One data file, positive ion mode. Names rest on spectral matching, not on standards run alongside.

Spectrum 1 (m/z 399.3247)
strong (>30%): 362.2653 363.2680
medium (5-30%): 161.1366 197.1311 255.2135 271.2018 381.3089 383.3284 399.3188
Not annotated. Retention time: 6.3 min.

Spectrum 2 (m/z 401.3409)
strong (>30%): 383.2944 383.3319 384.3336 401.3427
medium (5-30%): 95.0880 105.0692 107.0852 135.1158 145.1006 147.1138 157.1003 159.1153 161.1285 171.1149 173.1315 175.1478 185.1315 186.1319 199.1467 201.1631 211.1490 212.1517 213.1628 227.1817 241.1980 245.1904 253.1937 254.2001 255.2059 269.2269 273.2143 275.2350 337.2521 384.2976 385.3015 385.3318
Composition C27H45O2+; not identified further. Likely class: Steroids and steroid derivatives. Retention time: 6.4 min.
Annotated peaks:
105.0692 C8H9+
107.0852 C8H11+
135.1158 C10H15+
145.1006 C11H13+
157.1003 C12H13+
173.1315 C13H17+
175.1478 C13H19+
185.1315 C14H17+
199.1467 C15H19+
201.1631 C15H21+
213.1628 C16H21+
245.1904 C17H25O+
269.2269 C20H29+
275.2350 C19H31O+
383.3319 C27H43O+ (loss of H2O)
401.3427 C27H45O2+ (precursor)

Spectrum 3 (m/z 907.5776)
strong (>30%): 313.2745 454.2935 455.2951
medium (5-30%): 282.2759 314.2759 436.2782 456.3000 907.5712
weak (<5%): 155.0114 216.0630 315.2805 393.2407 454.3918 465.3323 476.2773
Composition C42H89N2O14P2+; not identified further. Likely class: Glycerophospholipids. Retention time: 6.8 min.
Annotated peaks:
216.0630 C5H15NO6P+
907.5712 C42H89N2O14P2+ (precursor)

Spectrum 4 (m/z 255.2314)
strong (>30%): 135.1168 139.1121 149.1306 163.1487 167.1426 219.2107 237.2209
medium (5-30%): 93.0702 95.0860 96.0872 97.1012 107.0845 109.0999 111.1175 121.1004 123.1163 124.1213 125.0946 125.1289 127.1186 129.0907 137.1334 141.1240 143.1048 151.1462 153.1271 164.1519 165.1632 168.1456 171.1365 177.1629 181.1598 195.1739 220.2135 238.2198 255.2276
Composition C16H31O2+; not identified further. Retention time: 6.9 min.
Annotated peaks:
93.0702 C7H9+
95.0860 C7H11+
97.1012 C7H13+
107.0845 C8H11+
109.0999 C8H13+
111.1175 C8H15+
121.1004 C9H13+
123.1163 C9H15+
129.0907 C7H13O2+
135.1168 C10H15+
139.1121 C9H15O+
153.1271 C10H17O+
165.1632 C12H21+ (loss of C4H10O2)
167.1426 C11H19O+ (loss of C5H12O)
177.1629 C13H21+ (loss of C3H10O2)
195.1739 C13H23O+ (loss of C3H8O)
219.2107 C16H27+ (loss of 2 H2O)
237.2209 C16H29O+ (loss of H2O)

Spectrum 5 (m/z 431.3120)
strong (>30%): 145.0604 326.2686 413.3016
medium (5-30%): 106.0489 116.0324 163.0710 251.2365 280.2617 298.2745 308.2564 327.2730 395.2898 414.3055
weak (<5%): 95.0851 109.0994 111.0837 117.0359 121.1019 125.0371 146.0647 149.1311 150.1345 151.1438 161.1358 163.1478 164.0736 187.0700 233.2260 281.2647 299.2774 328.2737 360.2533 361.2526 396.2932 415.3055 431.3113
C22H43N2O6+; most likely C22H42N2O6 as [M+H]+. No structure assigned. Likely class: Carboxylic acids and derivatives. Retention time: 7.0 min.
Annotated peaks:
106.0489 C3H8NO3+
145.0604 C5H9N2O3+
163.0710 C5H11N2O4+
187.0700 C7H11N2O4+
233.2260 C17H29+
251.2365 C17H31O+
280.2617 C18H34NO+
298.2745 C18H36NO2+
308.2564 C19H34NO2+
326.2686 C19H36NO3+
395.2898 C22H39N2O4+ (loss of 2 H2O)
413.3016 C22H41N2O5+ (loss of H2O)
431.3113 C22H43N2O6+ (precursor)
Structure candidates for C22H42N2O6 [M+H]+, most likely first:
N-3-hydroxy-13-methyl-hexadecanoyl glycyl-serine, CC(C)CCCCCCCCCCCC(O)CC(=O)NCC(=O)NC(CO)C(=O)O, p=46%
CCCCCCCCCCCCCCC(O)CC(=O)NCC(=O)NC(CO)C(=O)O (in silico), p=4%
not listed, p=50%

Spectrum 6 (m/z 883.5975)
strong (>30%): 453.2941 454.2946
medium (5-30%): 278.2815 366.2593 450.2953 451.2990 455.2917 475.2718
C44H84N4NaO12+; most likely C22H42N2O6 as [2M+Na]+. No structure assigned. Likely class: Carboxylic acids and derivatives. This ion alone may not settle the call. Retention time: 7.0 min.
Annotated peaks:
278.2815 C17H37NNa+

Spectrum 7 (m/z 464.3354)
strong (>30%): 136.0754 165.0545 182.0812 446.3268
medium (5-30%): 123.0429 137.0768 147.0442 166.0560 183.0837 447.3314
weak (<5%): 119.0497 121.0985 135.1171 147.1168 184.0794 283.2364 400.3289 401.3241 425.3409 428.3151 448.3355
Composition C27H46NO5+; not identified further. Likely class: Carboxylic acids and derivatives. Retention time: 7.3 min.
Annotated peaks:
123.0429 C7H7O2+
136.0754 C8H10NO+
147.0442 C9H7O2+
165.0545 C9H9O3+
182.0812 C9H12NO3+
446.3268 C27H44NO4+ (loss of H2O)

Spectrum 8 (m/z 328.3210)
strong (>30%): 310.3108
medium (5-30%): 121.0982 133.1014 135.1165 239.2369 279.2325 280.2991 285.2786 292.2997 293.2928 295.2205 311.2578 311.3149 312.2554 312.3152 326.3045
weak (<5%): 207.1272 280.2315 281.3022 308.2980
Composition C20H42NO2+; not identified further. Retention time: 7.3 min.
Annotated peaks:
133.1014 C10H13+
135.1165 C10H15+
239.2369 C16H31O+ (loss of C4H11NO)
280.2991 C19H38N+ (loss of CH4O2)
285.2786 C18H37O2+ (loss of C2H5N)
292.2997 C20H38N+ (loss of 2 H2O)
310.3108 C20H40NO+ (loss of H2O)
Structure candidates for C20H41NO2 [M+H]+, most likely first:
N,N-Dimethylsphingosine, CCCCCCCCCCCCCC=CC(O)C(CO)N(C)C, p=10%
not listed, p=90%

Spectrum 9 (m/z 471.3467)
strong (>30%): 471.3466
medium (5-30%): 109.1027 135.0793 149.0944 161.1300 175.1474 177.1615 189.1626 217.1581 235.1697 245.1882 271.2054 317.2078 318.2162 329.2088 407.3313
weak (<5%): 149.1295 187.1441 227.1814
Composition C30H47O4+; not identified further. Likely class: Prenol lipids. Retention time: 7.6 min.
Annotated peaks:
135.0793 C9H11O+
175.1474 C13H19+
189.1626 C14H21+
217.1581 C15H21O+
235.1697 C15H23O2+
245.1882 C17H25O+
271.2054 C19H27O+
329.2088 C21H29O3+
407.3313 C29H43O+ (loss of CH2O2 + H2O)
471.3466 C30H47O4+ (precursor)
Structure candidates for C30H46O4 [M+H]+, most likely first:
Enoxolone, CC1(C(=O)O)CCC2(C)CCC3(C)C(=C2C1)CC(=O)C1C2(C)CCC(O)C(C)(C)C2CCC13C, p=15%
COC(=O)C1CCC2(C)CCC3(C)C(=CC(=O)C4C5(C)CCC(O)C(C)(C)C5CCC43C)C2C1, p=13%
CC1(OC=O)CCC2(C)CCC3(C)C(=CC(=O)C4C5(C)CCC(O)C(C)(C)C5CCC43C)C2C1, p=9%
CC1(C)CCC2(C(=O)O)CCC3(C)C(=CC(=O)C4C5(C)CCC(O)C(C)(C)C5CCC43C)C2C1, p=3%
not listed, p=60%

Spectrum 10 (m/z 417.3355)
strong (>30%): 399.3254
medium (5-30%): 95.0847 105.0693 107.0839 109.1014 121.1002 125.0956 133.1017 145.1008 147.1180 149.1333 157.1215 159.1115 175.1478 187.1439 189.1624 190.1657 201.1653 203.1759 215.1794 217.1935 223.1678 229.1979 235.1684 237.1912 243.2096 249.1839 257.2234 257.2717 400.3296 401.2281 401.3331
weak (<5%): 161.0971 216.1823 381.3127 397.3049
Composition C27H45O3+; not identified further. Likely class: Steroids and steroid derivatives. Retention time: 7.6 min.
Annotated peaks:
95.0847 C7H11+
105.0693 C8H9+
109.1014 C8H13+
121.1002 C9H13+
125.0956 C8H13O+
133.1017 C10H13+
145.1008 C11H13+
157.1215 C9H17O2+
175.1478 C13H19+
189.1624 C14H21+
215.1794 C16H23+
217.1935 C16H25+
223.1678 C14H23O2+
235.1684 C15H23O2+
243.2096 C18H27+
249.1839 C16H25O2+
381.3127 C27H41O+ (loss of 2 H2O)
399.3254 C27H43O2+ (loss of H2O)
Structure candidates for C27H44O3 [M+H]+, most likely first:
Calcitriol, C=C1C(=CC=C2CCCC3(C)C2CCC3C(C)CCCC(C)(C)O)CC(O)CC1O, p=27%
3-hydroxy-5-cholestenoic acid, CC(CCCC(C)C1CCC2C3CC=C4CC(O)CCC4(C)C3CCC12C)C(=O)O, p=12%
Secalciferol, C=C1CCC(O)CC1=CC=C1CCCC2(C)C1CCC2C(C)CCC(O)C(C)(C)O, p=9%
3alpha-hydroxy-5alpha-cholest-7-en-26-oic acid, CC(CCCC(C)C1CCC2C3=CCC4CC(O)CCC4(C)C3CCC21C)C(=O)O, p=4%
not listed, p=48%

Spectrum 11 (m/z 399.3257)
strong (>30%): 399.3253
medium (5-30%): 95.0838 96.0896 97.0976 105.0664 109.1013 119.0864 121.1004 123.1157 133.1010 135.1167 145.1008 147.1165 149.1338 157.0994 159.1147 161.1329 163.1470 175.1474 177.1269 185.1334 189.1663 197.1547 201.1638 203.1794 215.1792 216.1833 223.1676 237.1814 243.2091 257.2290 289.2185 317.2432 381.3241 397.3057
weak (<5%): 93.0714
Composition C27H43O2+; not identified further. Likely class: Steroids and steroid derivatives. Co-elutes with scan 10, which gives this ion as a fragment: possibly formed in the source. Retention time: 7.7 min.
Annotated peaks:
109.1013 C8H13+
121.1004 C9H13+
123.1157 C9H15+
133.1010 C10H13+
135.1167 C10H15+
145.1008 C11H13+
147.1165 C11H15+
161.1329 C12H17+
163.1470 C12H19+
175.1474 C13H19+
177.1269 C12H17O+
201.1638 C15H21+
203.1794 C15H23+
215.1792 C16H23+
223.1676 C14H23O2+
243.2091 C18H27+
399.3253 C27H43O2+ (precursor)

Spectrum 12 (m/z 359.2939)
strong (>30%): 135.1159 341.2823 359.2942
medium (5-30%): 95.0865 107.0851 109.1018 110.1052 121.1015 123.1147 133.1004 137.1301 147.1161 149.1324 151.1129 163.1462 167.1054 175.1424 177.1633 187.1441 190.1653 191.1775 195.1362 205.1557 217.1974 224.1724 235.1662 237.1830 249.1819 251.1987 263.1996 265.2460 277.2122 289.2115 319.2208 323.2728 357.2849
Composition C24H39O2+; not identified further. Likely class: Steroids and steroid derivatives. Retention time: 7.7 min.
Annotated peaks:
107.0851 C8H11+
109.1018 C8H13+
121.1015 C9H13+
133.1004 C10H13+
135.1159 C10H15+
147.1161 C11H15+
149.1324 C11H17+
167.1054 C10H15O2+
177.1633 C13H21+
237.1830 C15H25O2+
251.1987 C16H27O2+
263.1996 C17H27O2+ (loss of C7H12)
323.2728 C24H35+ (loss of 2 H2O)
341.2823 C24H37O+ (loss of H2O)
359.2942 C24H39O2+ (precursor)

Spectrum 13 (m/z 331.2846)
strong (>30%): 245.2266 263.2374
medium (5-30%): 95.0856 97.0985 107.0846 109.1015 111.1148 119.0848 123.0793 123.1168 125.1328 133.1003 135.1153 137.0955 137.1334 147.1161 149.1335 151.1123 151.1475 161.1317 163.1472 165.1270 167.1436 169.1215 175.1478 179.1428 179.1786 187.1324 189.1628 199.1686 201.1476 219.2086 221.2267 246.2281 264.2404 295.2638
C19H39O4+; most likely C19H38O4 as [M+H]+. No structure assigned. Likely class: Fatty Acyls. Retention time: 7.8 min.
Annotated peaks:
95.0856 C7H11+
107.0846 C8H11+
109.1015 C8H13+
119.0848 C9H11+
123.0793 C8H11O+
123.1168 C9H15+
125.1328 C9H17+
133.1003 C10H13+
137.0955 C9H13O+
147.1161 C11H15+
151.1123 C10H15O+
151.1475 C11H19+
161.1317 C12H17+
163.1472 C12H19+
165.1270 C11H17O+
169.1215 C10H17O2+
175.1478 C13H19+
179.1428 C12H19O+
179.1786 C13H23+
187.1324 C10H19O3+
199.1686 C12H23O2+
201.1476 C11H21O3+
221.2267 C16H29+
245.2266 C18H29+ (loss of CH10O4)
263.2374 C18H31O+ (loss of CH8O3)
295.2638 C19H35O2+ (loss of 2 H2O)

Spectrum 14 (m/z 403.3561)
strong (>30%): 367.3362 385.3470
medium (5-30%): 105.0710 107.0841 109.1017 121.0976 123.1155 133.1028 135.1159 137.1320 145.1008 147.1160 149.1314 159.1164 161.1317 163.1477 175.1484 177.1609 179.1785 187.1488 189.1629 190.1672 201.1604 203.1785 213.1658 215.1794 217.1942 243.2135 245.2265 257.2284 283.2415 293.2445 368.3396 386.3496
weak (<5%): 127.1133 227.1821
Composition C27H47O2+; not identified further. Likely class: Steroids and steroid derivatives. May be an in-source fragment. Retention time: 8.0 min.
Annotated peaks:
109.1017 C8H13+
123.1155 C9H15+
135.1159 C10H15+
137.1320 C10H17+
145.1008 C11H13+
147.1160 C11H15+
149.1314 C11H17+
159.1164 C12H15+
161.1317 C12H17+
163.1477 C12H19+
175.1484 C13H19+
179.1785 C13H23+
189.1629 C14H21+
203.1785 C15H23+
215.1794 C16H23+
217.1942 C16H25+
245.2265 C18H29+
367.3362 C27H43+ (loss of 2 H2O)
385.3470 C27H45O+ (loss of H2O)

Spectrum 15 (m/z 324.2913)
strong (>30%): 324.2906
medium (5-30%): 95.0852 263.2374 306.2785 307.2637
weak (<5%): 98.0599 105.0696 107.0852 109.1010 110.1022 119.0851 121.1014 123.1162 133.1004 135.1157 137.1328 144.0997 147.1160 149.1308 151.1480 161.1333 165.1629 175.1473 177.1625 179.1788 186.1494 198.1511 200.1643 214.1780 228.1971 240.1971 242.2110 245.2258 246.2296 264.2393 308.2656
Composition C20H38NO2+; not identified further. Retention time: 8.0 min.
Annotated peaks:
95.0852 C7H11+
98.0599 C5H8NO+
105.0696 C8H9+
107.0852 C8H11+
109.1010 C8H13+
119.0851 C9H11+
121.1014 C9H13+
123.1162 C9H15+
133.1004 C10H13+
135.1157 C10H15+
137.1328 C10H17+
147.1160 C11H15+
151.1480 C11H19+
165.1629 C12H21+
175.1473 C13H19+
177.1625 C13H21+
179.1788 C13H23+
186.1494 C10H20NO2+
200.1643 C11H22NO2+
242.2110 C14H28NO2+ (loss of C6H10)
245.2258 C18H29+ (loss of C2H9NO2)
263.2374 C18H31O+ (loss of C2H7NO)
306.2785 C20H36NO+ (loss of H2O)
307.2637 C20H35O2+ (loss of NH3)
324.2906 C20H38NO2+ (precursor)

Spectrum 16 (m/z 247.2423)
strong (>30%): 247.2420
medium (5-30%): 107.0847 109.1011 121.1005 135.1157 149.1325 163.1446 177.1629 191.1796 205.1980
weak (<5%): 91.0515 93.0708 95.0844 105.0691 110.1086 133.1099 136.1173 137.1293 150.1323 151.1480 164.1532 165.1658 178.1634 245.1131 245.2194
Composition C18H31+; not identified further. Retention time: 8.1 min.
Annotated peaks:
95.0844 C7H11+
105.0691 C8H9+
107.0847 C8H11+
109.1011 C8H13+
121.1005 C9H13+
135.1157 C10H15+
149.1325 C11H17+ (loss of C7H14)
151.1480 C11H19+ (loss of C7H12)
177.1629 C13H21+ (loss of C5H10)
191.1796 C14H23+ (loss of C4H8)
247.2420 C18H31+ (precursor)

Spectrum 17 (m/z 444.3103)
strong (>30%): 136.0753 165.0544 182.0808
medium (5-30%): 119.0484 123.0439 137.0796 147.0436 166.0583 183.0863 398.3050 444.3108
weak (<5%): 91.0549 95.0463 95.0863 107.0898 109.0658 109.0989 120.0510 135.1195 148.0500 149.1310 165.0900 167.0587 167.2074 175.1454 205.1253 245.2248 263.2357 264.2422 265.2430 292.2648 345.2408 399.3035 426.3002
[M+H]+ of FA 18:2 amide of tyrosine, C27H41NO4; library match, given at the level the spectrum supports. Class: N-acyl amide. Retention time: 8.3 min.
Annotated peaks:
91.0549 C7H7+
95.0863 C7H11+
119.0484 C8H7O+
123.0439 C7H7O2+
136.0753 C8H10NO+
147.0436 C9H7O2+
165.0544 C9H9O3+
182.0808 C9H12NO3+
263.2357 C18H31O+
444.3108 C27H42NO4+ (precursor)

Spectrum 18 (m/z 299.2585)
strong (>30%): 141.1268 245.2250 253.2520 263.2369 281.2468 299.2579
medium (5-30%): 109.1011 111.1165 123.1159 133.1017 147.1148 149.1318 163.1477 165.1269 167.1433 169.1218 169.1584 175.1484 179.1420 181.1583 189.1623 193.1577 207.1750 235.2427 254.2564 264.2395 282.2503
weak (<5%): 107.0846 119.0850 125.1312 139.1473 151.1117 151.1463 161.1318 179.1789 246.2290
Composition C18H35O3+; not identified further. Retention time: 8.4 min.
Annotated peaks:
107.0846 C8H11+
109.1011 C8H13+
111.1165 C8H15+
119.0850 C9H11+
123.1159 C9H15+
125.1312 C9H17+
133.1017 C10H13+
139.1473 C10H19+
141.1268 C9H17O+
149.1318 C11H17+
151.1117 C10H15O+
161.1318 C12H17+
163.1477 C12H19+
167.1433 C11H19O+
169.1218 C10H17O2+
169.1584 C11H21O+
179.1789 C13H23+
181.1583 C12H21O+
235.2427 C17H31+ (loss of CH2O2 + H2O)
245.2250 C18H29+ (loss of 3 H2O)
253.2520 C17H33O+ (loss of CH2O2)
263.2369 C18H31O+ (loss of 2 H2O)
281.2468 C18H33O2+ (loss of H2O)
299.2579 C18H35O3+ (precursor)

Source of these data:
Species: Homo sapiens
MS platform: maXis
Study design: Fecal samples from people with cystic fibrosis were profiled by LC-MS for GNPS analysis.
Sample: clinical group: cystic fibrosis; material: feces
Title: CF Fecal study
Accession: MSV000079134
